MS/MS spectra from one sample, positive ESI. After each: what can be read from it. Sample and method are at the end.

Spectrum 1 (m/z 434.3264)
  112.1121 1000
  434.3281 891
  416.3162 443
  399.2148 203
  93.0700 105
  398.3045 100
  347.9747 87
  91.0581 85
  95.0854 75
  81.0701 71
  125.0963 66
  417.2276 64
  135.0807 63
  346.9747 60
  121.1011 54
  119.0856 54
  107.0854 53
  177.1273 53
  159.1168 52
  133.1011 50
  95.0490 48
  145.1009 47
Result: Composition C26H44NO4+; not identified further. Estimated probability 1.00. Retention 9.7 min.
Peak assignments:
- 434.3281: C26H44NO4+ (precursor)
- 416.3162: C26H42NO3+ (H2O lost)
- 398.3045: C26H40NO2+ (2 H2O lost)
- 177.1273: C12H17O+
- 159.1168: C12H15+
- 145.1009: C11H13+
- 135.0807: C9H11O+
- 133.1011: C10H13+
- 125.0963: C8H13O+
- 121.1011: C9H13+
- 119.0856: C9H11+
- 112.1121: C7H14N+
- 107.0854: C8H11+
- 95.0854: C7H11+
- 95.0490: C6H7O+
- 93.0700: C7H9+
- 81.0701: C6H9+

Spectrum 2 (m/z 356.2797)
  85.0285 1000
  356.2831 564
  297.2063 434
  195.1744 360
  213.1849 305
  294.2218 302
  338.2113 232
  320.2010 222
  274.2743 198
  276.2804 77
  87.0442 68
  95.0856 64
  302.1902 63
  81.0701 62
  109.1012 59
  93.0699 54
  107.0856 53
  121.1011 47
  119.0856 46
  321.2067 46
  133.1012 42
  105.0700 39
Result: [M+H]+ of CAR 13:1, C20H37NO4 (rule-based lipid annotation). The chain is known only by its carbons and double bonds. Retention 9.2 min.
Peak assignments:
- 356.2831: C20H38NO4+ (precursor)
- 297.2063: C17H29O4+ (C3H9N lost)
- 274.2743: C16H36NO2+ (C4H2O2 lost)
- 213.1849: C13H25O2+
- 195.1744: C13H23O+
- 133.1012: C10H13+
- 121.1011: C9H13+
- 119.0856: C9H11+
- 109.1012: C8H13+
- 107.0856: C8H11+
- 95.0856: C7H11+
- 93.0699: C7H9+
- 87.0442: C4H7O2+
- 85.0285: C4H5O2+
- 81.0701: C6H9+

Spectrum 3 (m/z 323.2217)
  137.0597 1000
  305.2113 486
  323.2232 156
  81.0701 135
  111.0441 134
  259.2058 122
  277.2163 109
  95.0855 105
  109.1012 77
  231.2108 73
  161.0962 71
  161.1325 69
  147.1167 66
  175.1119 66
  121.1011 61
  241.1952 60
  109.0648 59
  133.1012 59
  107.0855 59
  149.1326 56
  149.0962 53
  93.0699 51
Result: Level 3: related to the [M+H]+ ion of 5-(1,2,4a,5-tetramethyl-7-oxo-3,4,8,8a-tetrahydro-2H-naphthalen-1-yl)-3-methylpentanoic acid, CC1=CC(=O)CC2C1(C)CCC(C)C2(C)CCC(C)CC(=O)O, with +O -CH2 (+1.9793 Da). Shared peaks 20, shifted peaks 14. Ion C19H31O4+, neutral C19H30O4. The link is tentative. Retention 9.9 min.
Peak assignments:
- 323.2232: C19H31O4+ (precursor)
- 305.2113: C19H29O3+ (H2O lost)
- 259.2058: C18H27O+ (CH2O2 + H2O lost)
- 175.1119: C12H15O+
- 161.1325: C12H17+
- 161.0962: C11H13O+
- 149.1326: C11H17+
- 149.0962: C10H13O+
- 147.1167: C11H15+
- 137.0597: C8H9O2+
- 133.1012: C10H13+
- 121.1011: C9H13+
- 111.0441: C6H7O2+
- 109.1012: C8H13+
- 109.0648: C7H9O+
- 107.0855: C8H11+
- 95.0855: C7H11+
- 93.0699: C7H9+
- 81.0701: C6H9+

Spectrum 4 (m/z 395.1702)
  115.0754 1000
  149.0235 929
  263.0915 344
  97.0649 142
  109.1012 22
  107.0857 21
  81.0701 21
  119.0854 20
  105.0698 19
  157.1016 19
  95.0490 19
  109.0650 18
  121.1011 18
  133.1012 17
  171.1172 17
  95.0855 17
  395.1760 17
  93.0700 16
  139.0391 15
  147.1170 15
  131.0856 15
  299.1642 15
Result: C20H27O8+; most likely C20H26O8 as [M+H]+. No structure assigned. Estimated probability 0.92. Retention 9.2 min.
Possible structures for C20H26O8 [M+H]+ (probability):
- 6-[2-(5-carboxypentoxycarbonyl)benzoyl]oxyhexanoic acid, O=C(O)CCCCCOC(=O)c1ccccc1C(=O)OCCCCCC(=O)O 0.11
- CC1(C)OCC(COC(=O)c2ccccc2C(=O)OCC2COC(C)(C)O2)O1 0.08
- not listed 0.81
Peak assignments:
- 263.0915: C14H15O5+
- 149.0235: C8H5O3+
- 115.0754: C6H11O2+
- 97.0649: C6H9O+

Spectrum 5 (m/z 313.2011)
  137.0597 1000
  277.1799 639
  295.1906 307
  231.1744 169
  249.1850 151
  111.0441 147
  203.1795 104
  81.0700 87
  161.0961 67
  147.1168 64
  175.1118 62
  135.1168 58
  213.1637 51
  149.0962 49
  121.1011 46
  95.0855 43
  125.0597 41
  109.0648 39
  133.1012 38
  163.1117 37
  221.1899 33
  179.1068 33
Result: Composition C17H29O5+; not identified further. Estimated probability 0.99. Retention 9.0 min.
Peak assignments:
- 295.1906: C17H27O4+ (H2O lost)
- 277.1799: C17H25O3+ (2 H2O lost)
- 249.1850: C16H25O2+ (CH2O2 + H2O lost)
- 231.1744: C16H23O+ (CH6O4 lost)
- 213.1637: C16H21+
- 203.1795: C15H23+
- 161.0961: C11H13O+
- 149.0962: C10H13O+
- 147.1168: C11H15+
- 137.0597: C8H9O2+
- 135.1168: C10H15+
- 125.0597: C7H9O2+
- 121.1011: C9H13+
- 111.0441: C6H7O2+
- 95.0855: C7H11+
- 81.0700: C6H9+

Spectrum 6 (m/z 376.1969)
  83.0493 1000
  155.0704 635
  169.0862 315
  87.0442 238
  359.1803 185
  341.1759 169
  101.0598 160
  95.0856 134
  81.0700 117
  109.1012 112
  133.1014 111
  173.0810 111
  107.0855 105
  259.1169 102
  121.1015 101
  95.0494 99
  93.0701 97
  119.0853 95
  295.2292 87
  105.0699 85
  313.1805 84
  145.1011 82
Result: C17H30NO8+; most likely C17H26O8 as [M+NH4]+. No structure assigned. Likely class: Carboxylic acids and derivatives. Estimated probability 0.97. Retention 9.2 min.
Peak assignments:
- 259.1169: C12H19O6+
- 173.0810: C8H13O4+
- 169.0862: C9H13O3+
- 155.0704: C8H11O3+
- 145.1011: C11H13+
- 133.1014: C10H13+
- 121.1015: C9H13+
- 119.0853: C9H11+
- 109.1012: C8H13+
- 107.0855: C8H11+
- 105.0699: C8H9+
- 101.0598: C5H9O2+
- 95.0856: C7H11+
- 95.0494: C6H7O+
- 93.0701: C7H9+
- 87.0442: C4H7O2+
- 83.0493: C5H7O+
- 81.0700: C6H9+

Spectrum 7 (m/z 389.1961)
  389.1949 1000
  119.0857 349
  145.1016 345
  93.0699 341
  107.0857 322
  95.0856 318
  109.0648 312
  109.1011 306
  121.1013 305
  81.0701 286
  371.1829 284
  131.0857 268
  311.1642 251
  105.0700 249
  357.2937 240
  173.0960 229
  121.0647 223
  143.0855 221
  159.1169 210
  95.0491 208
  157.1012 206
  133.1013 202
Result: Composition C22H29O6+; not identified further. Estimated probability 1.00. Retention 8.8 min.
Peak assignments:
- 389.1949: C22H29O6+ (precursor)
- 311.1642: C20H23O3+ (C2H6O3 lost)
- 173.0960: C12H13O+
- 159.1169: C12H15+
- 157.1012: C12H13+
- 145.1016: C11H13+
- 143.0855: C11H11+
- 133.1013: C10H13+
- 131.0857: C10H11+
- 121.1013: C9H13+
- 121.0647: C8H9O+
- 119.0857: C9H11+
- 109.1011: C8H13+
- 109.0648: C7H9O+
- 107.0857: C8H11+
- 105.0700: C8H9+
- 95.0856: C7H11+
- 95.0491: C6H7O+
- 93.0699: C7H9+
- 81.0701: C6H9+

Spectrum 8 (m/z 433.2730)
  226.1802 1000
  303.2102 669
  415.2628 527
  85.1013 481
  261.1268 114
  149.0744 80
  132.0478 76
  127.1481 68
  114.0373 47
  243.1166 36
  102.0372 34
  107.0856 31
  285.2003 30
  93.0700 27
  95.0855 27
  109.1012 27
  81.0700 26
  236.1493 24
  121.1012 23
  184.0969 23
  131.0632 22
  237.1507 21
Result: C21H41N2O5S+; most likely C21H40N2O5S as [M+H]+. No structure assigned. Estimated probability 0.98. Retention 9.6 min.
Peak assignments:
- 415.2628: C21H39N2O4S+ (H2O lost)
- 303.2102: C15H31N2O2S+
- 261.1268: C11H21N2O3S+
- 226.1802: C13H24NO2+
- 149.0744: C5H13N2OS+
- 132.0478: C5H10NOS+
- 127.1481: C9H19+
- 114.0373: C5H8NS+
- 85.1013: C6H13+

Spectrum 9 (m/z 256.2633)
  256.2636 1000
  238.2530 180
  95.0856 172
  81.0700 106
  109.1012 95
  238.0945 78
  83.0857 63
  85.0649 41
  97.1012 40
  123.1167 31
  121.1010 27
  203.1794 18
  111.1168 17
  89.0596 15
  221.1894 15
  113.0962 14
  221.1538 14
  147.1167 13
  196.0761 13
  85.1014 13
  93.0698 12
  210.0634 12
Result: Composition C16H34NO+; not identified further. Estimated probability 1.00. Retention 9.3 min.
Peak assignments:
- 256.2636: C16H34NO+ (precursor)
- 238.2530: C16H32N+ (H2O lost)
- 123.1167: C9H15+
- 121.1010: C9H13+
- 113.0962: C7H13O+
- 111.1168: C8H15+
- 109.1012: C8H13+
- 97.1012: C7H13+
- 95.0856: C7H11+
- 93.0698: C7H9+
- 85.1014: C6H13+
- 85.0649: C5H9O+
- 83.0857: C6H11+
- 81.0700: C6H9+

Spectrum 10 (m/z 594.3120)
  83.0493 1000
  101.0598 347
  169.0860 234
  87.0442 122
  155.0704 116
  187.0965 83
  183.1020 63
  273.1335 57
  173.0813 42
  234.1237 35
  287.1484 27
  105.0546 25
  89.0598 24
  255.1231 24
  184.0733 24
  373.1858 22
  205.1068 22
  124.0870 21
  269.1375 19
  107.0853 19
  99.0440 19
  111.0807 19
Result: C27H48NO13+; most likely C27H44O13 as [M+NH4]+. No structure assigned. Estimated probability 0.98. Retention 9.6 min.
Peak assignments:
- 273.1335: C13H21O6+
- 187.0965: C9H15O4+
- 183.1020: C10H15O3+
- 173.0813: C8H13O4+
- 169.0860: C9H13O3+
- 155.0704: C8H11O3+
- 101.0598: C5H9O2+
- 87.0442: C4H7O2+
- 83.0493: C5H7O+

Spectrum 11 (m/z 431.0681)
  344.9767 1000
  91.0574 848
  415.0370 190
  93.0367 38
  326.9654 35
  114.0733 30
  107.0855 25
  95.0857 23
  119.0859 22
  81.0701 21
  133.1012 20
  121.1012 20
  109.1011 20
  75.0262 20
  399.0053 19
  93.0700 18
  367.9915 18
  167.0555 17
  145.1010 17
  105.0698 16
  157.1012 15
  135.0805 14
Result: No annotation. Retention 9.9 min.

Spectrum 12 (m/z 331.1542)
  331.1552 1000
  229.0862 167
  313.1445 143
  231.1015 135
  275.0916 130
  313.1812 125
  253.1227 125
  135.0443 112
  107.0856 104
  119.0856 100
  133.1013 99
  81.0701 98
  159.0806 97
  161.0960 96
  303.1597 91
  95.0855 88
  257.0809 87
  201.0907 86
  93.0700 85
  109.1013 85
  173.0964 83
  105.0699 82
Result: Composition C19H23O5+; not identified further. Estimated probability 1.00. Retention 9.1 min.
Peak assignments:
- 331.1552: C19H23O5+ (precursor)
- 313.1445: C19H21O4+ (H2O lost)
- 303.1597: C18H23O4+ (CO lost)
- 275.0916: C15H15O5+ (C4H8 lost)
- 257.0809: C15H13O4+ (C4H10O lost)
- 253.1227: C17H17O2+ (C2H6O3 lost)
- 231.1015: C14H15O3+
- 229.0862: C14H13O3+
- 201.0907: C13H13O2+
- 173.0964: C12H13O+
- 161.0960: C11H13O+
- 159.0806: C11H11O+
- 135.0443: C8H7O2+
- 133.1013: C10H13+
- 119.0856: C9H11+
- 109.1013: C8H13+
- 107.0856: C8H11+
- 105.0699: C8H9+
- 95.0855: C7H11+
- 93.0700: C7H9+
- 81.0701: C6H9+

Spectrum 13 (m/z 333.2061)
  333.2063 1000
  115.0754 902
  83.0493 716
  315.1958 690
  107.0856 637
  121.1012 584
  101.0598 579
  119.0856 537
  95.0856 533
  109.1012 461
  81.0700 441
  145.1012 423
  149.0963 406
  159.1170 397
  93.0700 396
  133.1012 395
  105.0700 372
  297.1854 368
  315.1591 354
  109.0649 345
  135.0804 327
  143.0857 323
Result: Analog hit: 12,15-dihydroxy-7-methyl-8-oxabicyclo[11.3.0]hexadeca-2,10-dien-9-one | CC1CCCC=CC2CC(O)CC2C(O)C=CC(=O)O1 | [M+H-H2O]+ | delta +70.0419 | +C4H6O. (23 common, 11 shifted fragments) That gives C20H29O4+. The formula is firmer than the structure. Retention 8.9 min.
Peak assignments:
- 333.2063: C20H29O4+ (precursor)
- 315.1958: C20H27O3+ (H2O lost)
- 297.1854: C20H25O2+ (2 H2O lost)
- 159.1170: C12H15+
- 149.0963: C10H13O+
- 145.1012: C11H13+
- 143.0857: C11H11+
- 135.0804: C9H11O+
- 133.1012: C10H13+
- 121.1012: C9H13+
- 119.0856: C9H11+
- 109.1012: C8H13+
- 107.0856: C8H11+
- 105.0700: C8H9+
- 95.0856: C7H11+
- 93.0700: C7H9+
- 83.0493: C5H7O+
- 81.0700: C6H9+

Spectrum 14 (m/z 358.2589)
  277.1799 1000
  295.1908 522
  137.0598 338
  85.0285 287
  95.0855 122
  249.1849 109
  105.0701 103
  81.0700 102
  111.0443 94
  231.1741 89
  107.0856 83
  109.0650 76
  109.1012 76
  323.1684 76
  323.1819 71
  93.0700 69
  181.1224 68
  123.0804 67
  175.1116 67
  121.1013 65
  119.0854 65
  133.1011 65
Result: C19H36NO5+; most likely C19H32O5 as [M+NH4]+. No structure assigned. Estimated probability 0.93. Retention 9.0 min.
Possible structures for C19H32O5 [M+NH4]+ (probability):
- COC(=O)CCCCCCCCCCC1(OC)OC(=O)C(C)=C1C 0.26
- not listed 0.74
Peak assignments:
- 295.1908: C17H27O4+ (C2H9NO lost)
- 277.1799: C17H25O3+ (C2H11NO2 lost)
- 249.1849: C16H25O2+
- 231.1741: C16H23O+
- 181.1224: C11H17O2+
- 175.1116: C12H15O+
- 137.0598: C8H9O2+
- 133.1011: C10H13+
- 123.0804: C8H11O+
- 121.1013: C9H13+
- 119.0854: C9H11+
- 111.0443: C6H7O2+
- 109.1012: C8H13+
- 109.0650: C7H9O+
- 107.0856: C8H11+
- 105.0701: C8H9+
- 95.0855: C7H11+
- 93.0700: C7H9+
- 85.0285: C4H5O2+
- 81.0700: C6H9+

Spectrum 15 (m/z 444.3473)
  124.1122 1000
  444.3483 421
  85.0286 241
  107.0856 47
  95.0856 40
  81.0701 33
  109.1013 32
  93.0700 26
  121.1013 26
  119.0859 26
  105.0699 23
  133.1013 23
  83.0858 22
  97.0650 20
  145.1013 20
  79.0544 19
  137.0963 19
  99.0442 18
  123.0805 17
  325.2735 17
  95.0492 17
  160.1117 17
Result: Formula only (level 4): C28H45NO3, [M+H]+. Retention 9.5 min.
Peak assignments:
- 444.3483: C28H46NO3+ (precursor)
- 124.1122: C8H14N+
- 107.0856: C8H11+
- 85.0286: C4H5O2+

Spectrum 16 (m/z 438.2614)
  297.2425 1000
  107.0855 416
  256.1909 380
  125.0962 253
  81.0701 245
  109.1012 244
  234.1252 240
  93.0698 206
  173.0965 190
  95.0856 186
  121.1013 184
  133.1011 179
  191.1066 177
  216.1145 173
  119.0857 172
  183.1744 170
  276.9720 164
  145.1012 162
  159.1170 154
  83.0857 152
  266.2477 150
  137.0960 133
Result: Fragments are those of a lysophosphatidylethanolamine. Mass fits LPE 15:1, C20H40NO7P, as [M+H]+. The chain is known only by its carbons and double bonds. Retention 9.7 min.
Peak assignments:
- 297.2425: C18H33O3+
- 266.2477: C17H32NO+
- 256.1909: C14H26NO3+
- 234.1252: C10H21NO3P+
- 191.1066: C12H15O2+
- 183.1744: C12H23O+
- 173.0965: C12H13O+
- 159.1170: C12H15+
- 145.1012: C11H13+
- 137.0960: C9H13O+
- 133.1011: C10H13+
- 125.0962: C8H13O+
- 121.1013: C9H13+
- 119.0857: C9H11+
- 109.1012: C8H13+
- 107.0855: C8H11+
- 95.0856: C7H11+
- 93.0698: C7H9+
- 83.0857: C6H11+
- 81.0701: C6H9+

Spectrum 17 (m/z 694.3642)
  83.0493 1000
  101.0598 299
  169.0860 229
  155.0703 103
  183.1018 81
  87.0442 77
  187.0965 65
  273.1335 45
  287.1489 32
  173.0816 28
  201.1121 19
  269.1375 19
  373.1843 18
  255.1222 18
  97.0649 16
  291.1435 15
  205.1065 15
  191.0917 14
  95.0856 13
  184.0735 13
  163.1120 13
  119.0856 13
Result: C32H56NO15+; most likely C32H52O15 as [M+NH4]+. No structure assigned. Estimated probability 0.99. Retention 10.0 min.
Peak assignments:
- 273.1335: C13H21O6+
- 187.0965: C9H15O4+
- 183.1018: C10H15O3+
- 169.0860: C9H13O3+
- 155.0703: C8H11O3+
- 101.0598: C5H9O2+
- 87.0442: C4H7O2+
- 83.0493: C5H7O+

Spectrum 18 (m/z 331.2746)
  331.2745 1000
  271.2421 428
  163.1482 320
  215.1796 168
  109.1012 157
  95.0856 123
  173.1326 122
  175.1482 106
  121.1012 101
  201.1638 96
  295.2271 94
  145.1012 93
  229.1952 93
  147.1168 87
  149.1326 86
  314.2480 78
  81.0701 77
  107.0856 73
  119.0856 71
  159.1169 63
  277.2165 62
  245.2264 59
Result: Best ion formula, uncertain: C21H35N2O+. This ion alone may not settle the call. Estimated probability 0.58. Retention 9.3 min.
Peak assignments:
- 331.2745: C21H35N2O+ (precursor)
- 314.2480: C21H32NO+ (NH3 lost)
- 271.2421: C20H31+ (CH4N2O lost)
- 245.2264: C18H29+ (C3H6N2O lost)
- 229.1952: C17H25+
- 215.1796: C16H23+
- 201.1638: C15H21+
- 175.1482: C13H19+
- 173.1326: C13H17+
- 163.1482: C12H19+
- 159.1169: C12H15+
- 149.1326: C11H17+
- 147.1168: C11H15+
- 145.1012: C11H13+
- 121.1012: C9H13+
- 119.0856: C9H11+
- 109.1012: C8H13+
- 107.0856: C8H11+
- 95.0856: C7H11+
- 81.0701: C6H9+

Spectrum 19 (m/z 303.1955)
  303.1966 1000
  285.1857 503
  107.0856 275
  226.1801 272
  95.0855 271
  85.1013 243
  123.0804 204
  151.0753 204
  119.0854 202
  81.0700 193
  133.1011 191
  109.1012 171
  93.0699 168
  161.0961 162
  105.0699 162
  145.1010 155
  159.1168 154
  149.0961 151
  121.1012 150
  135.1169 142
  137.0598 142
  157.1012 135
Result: Composition C19H27O3+; not identified further. Estimated probability 1.00. Retention 9.6 min.
Peak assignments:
- 303.1966: C19H27O3+ (precursor)
- 285.1857: C19H25O2+ (H2O lost)
- 161.0961: C11H13O+
- 159.1168: C12H15+
- 157.1012: C12H13+
- 151.0753: C9H11O2+
- 149.0961: C10H13O+
- 145.1010: C11H13+
- 137.0598: C8H9O2+
- 135.1169: C10H15+
- 133.1011: C10H13+
- 123.0804: C8H11O+
- 121.1012: C9H13+
- 119.0854: C9H11+
- 109.1012: C8H13+
- 107.0856: C8H11+
- 105.0699: C8H9+
- 95.0855: C7H11+
- 93.0699: C7H9+
- 85.1013: C6H13+
- 81.0700: C6H9+

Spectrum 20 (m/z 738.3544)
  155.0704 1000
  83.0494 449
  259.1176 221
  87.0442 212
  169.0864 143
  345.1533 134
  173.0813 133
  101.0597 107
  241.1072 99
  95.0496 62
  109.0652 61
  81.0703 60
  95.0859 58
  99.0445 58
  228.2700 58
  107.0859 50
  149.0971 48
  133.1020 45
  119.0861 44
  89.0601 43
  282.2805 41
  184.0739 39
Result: C33H56NO17+; most likely C33H52O17 as [M+NH4]+. No structure assigned. Likely class: Carboxylic acids and derivatives. Estimated probability 0.95. Retention 9.7 min.
Peak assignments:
- 259.1176: C12H19O6+
- 241.1072: C12H17O5+
- 173.0813: C8H13O4+
- 169.0864: C9H13O3+
- 155.0704: C8H11O3+
- 149.0971: C10H13O+
- 133.1020: C10H13+
- 119.0861: C9H11+
- 109.0652: C7H9O+
- 107.0859: C8H11+
- 101.0597: C5H9O2+
- 99.0445: C5H7O2+
- 95.0859: C7H11+
- 95.0496: C6H7O+
- 89.0601: C4H9O2+
- 87.0442: C4H7O2+
- 83.0494: C5H7O+
- 81.0703: C6H9+

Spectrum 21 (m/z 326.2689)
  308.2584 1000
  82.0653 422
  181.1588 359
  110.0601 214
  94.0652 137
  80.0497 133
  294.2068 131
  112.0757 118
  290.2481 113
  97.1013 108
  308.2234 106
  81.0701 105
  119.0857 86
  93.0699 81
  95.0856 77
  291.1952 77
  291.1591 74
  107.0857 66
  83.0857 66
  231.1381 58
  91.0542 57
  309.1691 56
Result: Composition C19H36NO3+; not identified further. Estimated probability 0.99. Retention 8.7 min.
Peak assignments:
- 308.2584: C19H34NO2+ (H2O lost)
- 290.2481: C19H32NO+ (2 H2O lost)
- 181.1588: C12H21O+
- 119.0857: C9H11+
- 112.0757: C6H10NO+
- 110.0601: C6H8NO+
- 107.0857: C8H11+
- 97.1013: C7H13+
- 95.0856: C7H11+
- 94.0652: C6H8N+
- 93.0699: C7H9+
- 91.0542: C7H7+
- 83.0857: C6H11+
- 82.0653: C5H8N+
- 81.0701: C6H9+
- 80.0497: C5H6N+

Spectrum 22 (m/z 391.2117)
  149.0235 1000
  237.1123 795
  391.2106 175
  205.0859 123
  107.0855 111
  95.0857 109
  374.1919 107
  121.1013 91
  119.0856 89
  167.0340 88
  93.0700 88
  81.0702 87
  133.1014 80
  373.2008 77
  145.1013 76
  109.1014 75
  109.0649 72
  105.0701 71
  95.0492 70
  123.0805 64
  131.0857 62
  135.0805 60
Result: Composition C22H31O6+; not identified further. Estimated probability 1.00. Retention 9.1 min.
Peak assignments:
- 391.2106: C22H31O6+ (precursor)
- 373.2008: C22H29O5+ (H2O lost)
- 237.1123: C13H17O4+
- 205.0859: C12H13O3+
- 167.0340: C8H7O4+
- 149.0235: C8H5O3+
- 145.1013: C11H13+
- 135.0805: C9H11O+
- 133.1014: C10H13+
- 131.0857: C10H11+
- 123.0805: C8H11O+
- 121.1013: C9H13+
- 119.0856: C9H11+
- 109.1014: C8H13+
- 109.0649: C7H9O+
- 107.0855: C8H11+
- 105.0701: C8H9+
- 95.0857: C7H11+
- 95.0492: C6H7O+
- 93.0700: C7H9+
- 81.0702: C6H9+

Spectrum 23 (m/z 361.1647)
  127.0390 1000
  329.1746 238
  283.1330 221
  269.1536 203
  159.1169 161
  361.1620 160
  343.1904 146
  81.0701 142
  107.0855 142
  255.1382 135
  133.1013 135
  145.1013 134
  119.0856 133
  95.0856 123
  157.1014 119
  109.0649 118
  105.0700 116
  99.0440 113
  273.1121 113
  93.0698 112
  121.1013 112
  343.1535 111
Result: Composition C20H25O6+; not identified further. Estimated probability 1.00. Retention 8.6 min.
Peak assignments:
- 361.1620: C20H25O6+ (precursor)
- 343.1535: C20H23O5+ (H2O lost)
- 283.1330: C18H19O3+ (C2H6O3 lost)
- 273.1121: C16H17O4+ (C4H8O2 lost)
- 269.1536: C18H21O2+ (C2H4O4 lost)
- 255.1382: C17H19O2+
- 159.1169: C12H15+
- 157.1014: C12H13+
- 145.1013: C11H13+
- 133.1013: C10H13+
- 127.0390: C6H7O3+
- 121.1013: C9H13+
- 119.0856: C9H11+
- 109.0649: C7H9O+
- 107.0855: C8H11+
- 105.0700: C8H9+
- 99.0440: C5H7O2+
- 95.0856: C7H11+
- 93.0698: C7H9+
- 81.0701: C6H9+

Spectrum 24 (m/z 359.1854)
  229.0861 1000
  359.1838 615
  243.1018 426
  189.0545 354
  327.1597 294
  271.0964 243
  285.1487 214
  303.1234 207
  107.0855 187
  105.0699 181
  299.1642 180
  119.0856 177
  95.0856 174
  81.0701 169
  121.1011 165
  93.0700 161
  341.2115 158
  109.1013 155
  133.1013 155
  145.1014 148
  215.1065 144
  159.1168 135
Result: Composition C21H27O5+; not identified further. Estimated probability 1.00. Retention 9.0 min.
Peak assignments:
- 359.1838: C21H27O5+ (precursor)
- 327.1597: C20H23O4+ (CH4O lost)
- 303.1234: C17H19O5+ (C4H8 lost)
- 299.1642: C19H23O3+ (C2H4O2 lost)
- 285.1487: C18H21O3+ (C3H6O2 lost)
- 271.0964: C16H15O4+ (C5H12O lost)
- 243.1018: C15H15O3+
- 229.0861: C14H13O3+
- 215.1065: C14H15O2+
- 189.0545: C11H9O3+
- 159.1168: C12H15+
- 145.1014: C11H13+
- 133.1013: C10H13+
- 121.1011: C9H13+
- 119.0856: C9H11+
- 109.1013: C8H13+
- 107.0855: C8H11+
- 105.0699: C8H9+
- 95.0856: C7H11+
- 93.0700: C7H9+
- 81.0701: C6H9+

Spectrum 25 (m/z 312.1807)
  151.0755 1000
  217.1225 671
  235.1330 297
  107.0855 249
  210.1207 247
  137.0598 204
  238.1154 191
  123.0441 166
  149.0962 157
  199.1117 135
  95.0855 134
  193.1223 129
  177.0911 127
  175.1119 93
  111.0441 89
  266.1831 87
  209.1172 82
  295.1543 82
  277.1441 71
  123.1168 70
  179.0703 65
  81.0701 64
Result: C16H26NO5+; most likely C16H22O5 as [M+NH4]+. No structure assigned. Estimated probability 0.93. Retention 8.6 min.
Peak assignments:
- 295.1543: C16H23O5+ (NH3 lost)
- 277.1441: C16H21O4+ (H2O + NH3 lost)
- 235.1330: C14H19O3+ (C2H7NO2 lost)
- 217.1225: C14H17O2+ (C2H9NO3 lost)
- 209.1172: C12H17O3+
- 199.1117: C14H15O+
- 193.1223: C12H17O2+
- 179.0703: C10H11O3+
- 177.0911: C11H13O2+
- 175.1119: C12H15O+
- 151.0755: C9H11O2+
- 149.0962: C10H13O+
- 137.0598: C8H9O2+
- 123.1168: C9H15+
- 123.0441: C7H7O2+
- 111.0441: C6H7O2+
- 107.0855: C8H11+
- 95.0855: C7H11+
- 81.0701: C6H9+

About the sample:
Source given for the study: environmental samples
Instrument: Q Exactive
Study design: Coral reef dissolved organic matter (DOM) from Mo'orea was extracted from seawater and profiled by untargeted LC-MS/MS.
Method: Q Exactive LC-MS/MS, PPL extract
Material: seawater DOM (PPL extract)
Setting: coral reef, Mo'orea
Project: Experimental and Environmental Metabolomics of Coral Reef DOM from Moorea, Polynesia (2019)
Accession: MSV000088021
